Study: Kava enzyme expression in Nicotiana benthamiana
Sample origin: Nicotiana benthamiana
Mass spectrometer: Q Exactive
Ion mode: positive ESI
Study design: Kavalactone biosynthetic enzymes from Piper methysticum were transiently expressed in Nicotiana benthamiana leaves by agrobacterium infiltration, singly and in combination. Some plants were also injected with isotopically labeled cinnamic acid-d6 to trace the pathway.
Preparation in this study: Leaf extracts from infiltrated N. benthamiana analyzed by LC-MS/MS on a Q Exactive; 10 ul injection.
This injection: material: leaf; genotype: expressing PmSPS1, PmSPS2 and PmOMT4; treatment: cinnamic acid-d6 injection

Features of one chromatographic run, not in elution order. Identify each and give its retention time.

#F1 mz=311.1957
strong (>30%): 72.081 [C4H10N+] 137.059 [C8H9O2+ (loss of C8H18N2O2)] 276.159 [C16H22NO3+ (loss of H2O + NH3)] 294.169 [C16H24NO4+ (loss of NH3)] 311.196 [precursor]
medium (5-30%): 73.065 [C4H9O+] 89.107 [C4H13N2+] 98.060 [C5H8NO+] 114.091 [C6H12NO+ (loss of C10H15NO3)] 115.086 [C5H11N2O+ (loss of C11H16O3)] 131.049 [C9H7O+ (loss of C7H20N2O3)] 140.107 [C8H14NO+ (loss of C8H13NO3)] 157.133 [C8H17N2O+ (loss of C8H10O3)] 163.075 [C10H11O2+ (loss of C6H16N2O2)] 205.086 222.112 [C12H16NO3+ (loss of C4H11NO)] 293.185 [C16H25N2O3+ (loss of H2O)]
-> Ion C16H27N2O4+, likely [M+H]+ of C16H26N2O4; structure open. Likely class: Phenols. Estimated probability 1.00. Retention 198 s.
Ranked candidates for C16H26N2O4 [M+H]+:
19% COc1cc(CCC(O)CC(=O)NCCCCN)ccc1O (in silico)
81% not listed

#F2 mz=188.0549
strong (>30%): 142.050 [C6H8NO3+ (loss of CH2O2)]
medium (5-30%): 56.050 [C3H6N+ (loss of C4H4O5)] 102.055 [C4H8NO2+ (loss of C3H2O3)] 114.055 [C5H8NO2+ (loss of C2H2O3)] 137.012 165.006 170.044 [C7H8NO4+ (loss of H2O)]
-> Level 3: related to the [M+H]+ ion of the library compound, CC(NC(C(=O)O)C(C)O)C(=O)O, with -H4 (-4.0313 Da). Formula C7H9NO5, [M+H]+. Treat the relationship as a lead only. Retention 88 s.

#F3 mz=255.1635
strong (>30%): 167.064 [C8H11N2S+ (loss of C4H12N2)]
medium (5-30%): 72.081 [C4H10N+ (loss of C8H13N3S)] 89.107 [C4H13N2+ (loss of C8H10N2S)] 238.137 [C12H20N3S+ (loss of NH3)] 255.164 [precursor]
-> Ion C12H23N4S+; neutral C12H22N4S, RDBE 4; structure open. Retention 178 s.

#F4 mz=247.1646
strong (>30%): 86.096 [C5H12N+ (loss of C6H11NO4)] 134.081 [C5H12NO3+ (loss of C6H11NO)]
medium (5-30%): 74.060 [C3H8NO+ (loss of C8H15NO3)] 116.071 [C5H10NO2+ (loss of C6H13NO2)] 144.066 [C6H10NO3+ (loss of C5H13NO)]
-> Ion C11H23N2O4+, likely [M+H]+ of C11H22N2O4; structure open. Likely class: Carboxylic acids and derivatives. Estimated probability 1.00. Retention 184 s.
Ranked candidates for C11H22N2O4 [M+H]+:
10% CCC(C)C(N)C(=O)NC(C(=O)OC)C(C)O (in silico)
90% not listed

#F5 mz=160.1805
strong (>30%): 72.081 [C4H10N+ (loss of C4H12N2)]
medium (5-30%): 84.960 89.107 [C4H13N2+ (loss of C4H9N)] 126.128 160.180 [precursor]
-> Ion formula C8H22N3+; adduct and structure open. Likely class: Organonitrogen compounds. Estimated probability 1.00. Retention 50 s.

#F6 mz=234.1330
strong (>30%): 90.055 [C3H8NO2+ (loss of C7H12O3)] 198.112 [C10H16NO3+ (loss of 2 H2O)]
medium (5-30%): 72.044 [C3H6NO+ (loss of C7H14O4)] 81.070 [C6H9+ (loss of C4H11NO5)] 83.085 [C6H11+ (loss of C4H9NO5)] 98.024 [C4H4NO2+ (loss of C6H16O3)] 99.080 [C6H11O+ (loss of C4H9NO4)] 102.091 [C5H12NO+ (loss of C5H8O4)] 109.065 [C7H9O+ (loss of C3H11NO4)] 116.034 [C4H6NO3+ (loss of C6H14O2)] 138.091 [C8H12NO+ (loss of C2H8O4)] 193.138 202.107 [C9H16NO4+ (loss of CH4O)] 216.123 [C10H18NO4+ (loss of H2O)] 234.133 [precursor]
weak (<5%): 156.102 [C8H14NO2+ (loss of C2H6O3)]
-> Ion C10H20NO5+, likely [M+H]+ of C10H19NO5; structure open. Estimated probability 0.99. Retention 206 s.
Ranked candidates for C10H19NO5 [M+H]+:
20% CC(O)C(C)(C)C(O)C(=O)NCCC(=O)O
10% CCC(C)(CO)C(O)C(=O)NCCC(=O)O (in silico)
3% CC(C)(CCO)C(O)C(=O)NCCC(=O)O
67% not listed

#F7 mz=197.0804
strong (>30%): 109.065 [C7H9O+ (loss of C3H4O3)] 137.059 [C8H9O2+ (loss of C2H4O2)] 165.054 [C9H9O3+ (loss of CH4O)]
medium (5-30%): 81.070 [C6H9+ (loss of C4H4O4)] 91.054 [C7H7+ (loss of C3H6O4)] 133.028 150.951 197.080 [precursor]
weak (<5%): 79.054 [C6H7+ (loss of C4H6O4)] 119.049 [C8H7O+ (loss of C2H6O3)] 134.956
-> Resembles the [M+H]+ spectrum of 2,6-Dimethoxy-4-methylphenol (COc1cc(C)cc(OC)c1O, m/z 169.0859); the precursor differs by +CO. Formula C10H12O4, [M+H]+. The scaffold is a hypothesis. Retention 93 s.

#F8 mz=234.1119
strong (>30%): 107.049 [C7H7O+ (loss of C6H9NO2)] 128.070 [C6H10NO2+ (loss of C7H6O)]
medium (5-30%): 82.065 [C5H8N+ (loss of C8H8O3)] 234.112 [precursor]
-> Ion formula C13H16NO3+; adduct and structure open. Estimated probability 1.00. Retention 164 s.

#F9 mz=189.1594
strong (>30%): 60.081 [C3H10N+ (loss of C6H11NO2)] 84.081 [C5H10N+ (loss of C4H11NO2)] 130.086 [C6H12NO2+ (loss of C3H9N)] 189.160 [precursor]
medium (5-30%): 60.056 70.065 [C4H8N+ (loss of C5H13NO2)] 74.071 116.070 [C5H10NO2+ (loss of C4H11N)] 144.113 172.108
-> Ion formula C9H21N2O2+; adduct and structure open. Likely class: Carboxylic acids and derivatives. Estimated probability 1.00. Retention 53 s.

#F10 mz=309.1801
strong (>30%): 72.081 [C4H10N+] 89.107 [C4H13N2+] 137.059 [C8H9O2+ (loss of C8H16N2O2)]
medium (5-30%): 73.065 [C4H9O+] 156.102 [C8H14NO2+ (loss of C8H11NO2)] 221.080 [C12H13O4+ (loss of C4H12N2)] 292.153 [C16H22NO4+ (loss of NH3)] 309.180 [precursor]
weak (<5%): 203.070 291.206
-> Ion C16H25N2O4+, likely [M+H]+ of C16H24N2O4; structure open. Likely class: Phenols. Estimated probability 0.99. Retention 213 s.
Ranked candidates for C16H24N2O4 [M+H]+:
19% COc1cc(CCC(=O)CC(=O)NCCCCN)ccc1O (in silico)
81% not listed

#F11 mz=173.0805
strong (>30%): 109.065 [C7H9O+ (loss of CH2O2 + H2O)] 125.060 [C7H9O2+ (loss of CH4O2)] 137.059 [C8H9O2+ (loss of 2 H2O)] 155.070 [C8H11O3+ (loss of H2O)] 173.081 [precursor]
medium (5-30%): 67.054 [C5H7+ (loss of C3H6O4)] 79.054 [C6H7+ (loss of C2H6O4)] 81.070 [C6H9+ (loss of C2H4O4)] 85.065 [C5H9O+ (loss of C3H4O3)] 95.049 [C6H7O+ (loss of C2H6O3)] 96.057 97.065 [C6H9O+ (loss of C2H4O3)] 99.044 [C5H7O2+ (loss of C3H6O2)] 101.060 [C5H9O2+ (loss of C3H4O2)] 105.033 [C7H5O+ (loss of CH8O3)] 111.044 [C6H7O2+ (loss of C2H6O2)] 111.080 [C7H11O+ (loss of CH2O3)] 122.019 123.044 [C7H7O2+ (loss of CH6O2)] 127.075 [C7H11O2+ (loss of CH2O2)] 141.054 [C7H9O3+ (loss of CH4O)] 143.070 [C7H11O3+ (loss of CH2O)] 150.014
weak (<5%): 73.028 [C3H5O2+ (loss of C5H8O2)] 73.065 [C4H9O+ (loss of C4H4O3)] 94.041 113.023 [C5H5O3+ (loss of C3H8O)] 132.004
-> Ion formula C8H13O4+; adduct and structure open. Estimated probability 0.99. Retention 198 s.

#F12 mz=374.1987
strong (>30%): 199.148 [C15H19+ (loss of C3H13NO5S)] 217.158 [C15H21O+ (loss of C3H11NO4S)]
medium (5-30%): 143.085 [C11H11+] 145.101 [C11H13+] 157.101 [C12H13+] 159.116 [C12H15+] 161.042 [C10H9S+] 171.116 [C13H15+]
weak (<5%): 163.039 [C9H7O3+] 231.119 [C15H19S+ (loss of C3H13NO5)]
-> Ion formula C18H32NO5S+; adduct and structure open. Likely class: Carboxylic acids and derivatives. Estimated probability 0.94. Retention 193 s.

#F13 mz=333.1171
strong (>30%): 139.039 [C7H7O3+ (loss of C7H14O6)] 171.065 [C8H11O4+ (loss of C6H10O5)]
medium (5-30%): 85.028 [C4H5O2+] 97.028 [C5H5O2+] 111.044 [C6H7O2+] 127.039 [C6H7O3+] 207.064 [C11H11O4+ (loss of C3H10O5)]
-> Ion C14H21O9+, likely [M+H]+ of C14H20O9; structure open. Likely class: Organooxygen compounds. Estimated probability 0.99. Retention 163 s.
Ranked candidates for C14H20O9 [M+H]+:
7% Koaburaside, COc1cc(OC2OC(CO)C(O)C(O)C2O)cc(OC)c1O
3% Leonuriside A, COc1cc(O)cc(OC)c1OC1OC(CO)C(O)C(O)C1O
90% not listed

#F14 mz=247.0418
strong (>30%): 229.032 [C7H10NaO7+ (loss of H2O)] 247.042 [precursor]
medium (5-30%): 98.984
weak (<5%): 173.021
-> Ion C7H12NaO8+, likely [M+Na]+ of C7H12O8; structure open. Estimated probability 0.98. Retention 56 s.
Ranked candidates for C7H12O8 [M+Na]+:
8% 2,3,4,5,6-pentahydroxy-7-oxoheptanoic acid, O=CC(O)C(O)C(O)C(O)C(O)C(=O)O
7% 2,3-dihydroxy-3-(3,4,5-trihydroxyoxolan-2-yl)propanoic acid, O=C(O)C(O)C(O)C1OC(O)C(O)C1O
4% 2,3,4,5-tetrahydroxyheptanedioic acid, O=C(O)CC(O)C(O)C(O)C(O)C(=O)O
81% not listed

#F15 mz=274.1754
strong (>30%): 86.096 [C5H12N+ (loss of C7H12N2O4)] 115.086 [C5H11N2O+ (loss of C7H13NO3)] 132.102 [C6H14NO2+ (loss of C6H10N2O2)] 143.081 [C6H11N2O2+ (loss of C6H13NO2)]
medium (5-30%): 70.065 [C4H8N+] 72.081 [C4H10N+] 120.081 [C8H10N+ (loss of C4H14N2O4)] 129.102 [C6H13N2O+ (loss of C6H11NO3)] 157.133 [C8H17N2O+ (loss of C4H7NO3)] 203.138 [C9H19N2O3+ (loss of C3H5NO)]
weak (<5%): 84.080 [C5H10N+ (loss of C7H14N2O4)] 175.119
-> Ion C12H24N3O4+, likely [M+H]+ of C12H23N3O4; structure open. Estimated probability 0.97. Retention 188 s.

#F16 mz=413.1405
strong (>30%): 136.062 [C5H6N5+ protonated adenine] 162.041 [C6H4N5O+] 281.099 [C10H13N6O4+ (piece *n1cnc2c(NC(=O)NC(C(=O)O)C(C)O)ncnc21)]
medium (5-30%): 120.065 [C4H10NO3+ (piece *NC(C(=O)O)C(C)O)]
-> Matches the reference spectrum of N6-Threonylcarbamoyladenosine. Formula C15H20N6O8, ion [M+H]+, structure c12ncnc(NC(=O)NC(C(=O)O)C(C)O)c1ncn2C1OC(CO)C(O)C1O. (Purine nucleosides). Retention 208 s.

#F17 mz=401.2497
strong (>30%): 86.096 [C5H12N+] 175.119 [C6H15N4O2+] 271.176 [C12H23N4O3+ (loss of C5H10N2O2)] 401.250 [precursor]
medium (5-30%): 60.056 70.065 [C4H8N+] 112.087 [C5H10N3+] 115.086 [C5H11N2O+] 116.070 [C5H10NO2+] 156.113 [C7H14N3O+] 158.092 [C6H12N3O2+] 227.138 [C11H19N2O3+ (loss of C6H14N4O2)]
-> Ion C17H33N6O5+, likely [M+H]+ of C17H32N6O5; structure open. Estimated probability 0.99. Retention 191 s.

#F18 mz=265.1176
strong (>30%): 148.075 [C9H10NO+ (loss of C4H7NO3)]
medium (5-30%): 106.029 [C6H4NO+ (loss of C7H13NO3)] 147.091 [C9H11N2+ (loss of C4H6O4)] 247.107 [C13H15N2O3+ (loss of H2O)]
-> Ion C13H17N2O4+, likely [M+H]+ of C13H16N2O4; structure open. Estimated probability 0.86. Retention 184 s.

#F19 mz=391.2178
strong (>30%): 149.023 [C8H5O3+] 187.144 [C9H19N2O2+]
medium (5-30%): 57.070 [C4H9+] 71.085 [C5H11+] 74.060 [C3H8NO+] 86.096 [C5H12N+] 101.071 [C4H9N2O+] 159.076 [C6H11N2O3+] 177.087 [C6H13N2O4+] 215.139 [C10H19N2O3+ (loss of C6H12N2O4)] 272.160 [C12H22N3O4+ (loss of C4H9NO3)]
weak (<5%): 143.118 [C7H15N2O+]
-> Ion C16H31N4O7+, likely [M+H]+ of C16H30N4O7; structure open. Likely class: Polypeptides. Estimated probability 1.00. Retention 149 s.

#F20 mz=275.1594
strong (>30%): 86.096 [C5H12N+ (loss of C7H11NO5)] 144.065 [C6H10NO3+ (loss of C6H13NO2)] 162.076 [C6H12NO4+ (loss of C6H11NO)]
medium (5-30%): 84.044 [C4H6NO+ (loss of C8H17NO4)] 102.055 [C4H8NO2+ (loss of C8H15NO3)]
-> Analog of Isoleucylglutamate (CCC(C)C(N)C(=O)NC(CCC(=O)O)C(=O)O); mass difference +14.0157, +CH2. Formula C12H22N2O5, [M+H]+. Likely change: one more CH2 (methylated form or homolog). The formula is firmer than the structure. Retention 205 s.

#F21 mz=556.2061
strong (>30%): 145.061 [C5H9N2O3+]
medium (5-30%): 72.081 [C4H10N+] 89.107 [C4H13N2+] 195.011 [C9H7O3S+] 199.071 [C8H11N2O4+] 211.071 [C9H11N2O4+] 256.092 [C10H14N3O5+] 264.032 [C12H10NO4S+] 283.111 427.164 [C18H27N4O6S+ (loss of C5H7NO3)]
weak (<5%): 70.029 [C3H4NO+] 155.081 [C7H11N2O2+] 181.060 [C8H9N2O3+] 236.037 [C11H10NO3S+] 266.083 297.053 [C12H13N2O5S+]
-> Ion C23H34N5O9S+, likely [M+H]+ of C23H33N5O9S; structure open. Likely class: Carboxylic acids and derivatives. Estimated probability 0.95. Retention 169 s.
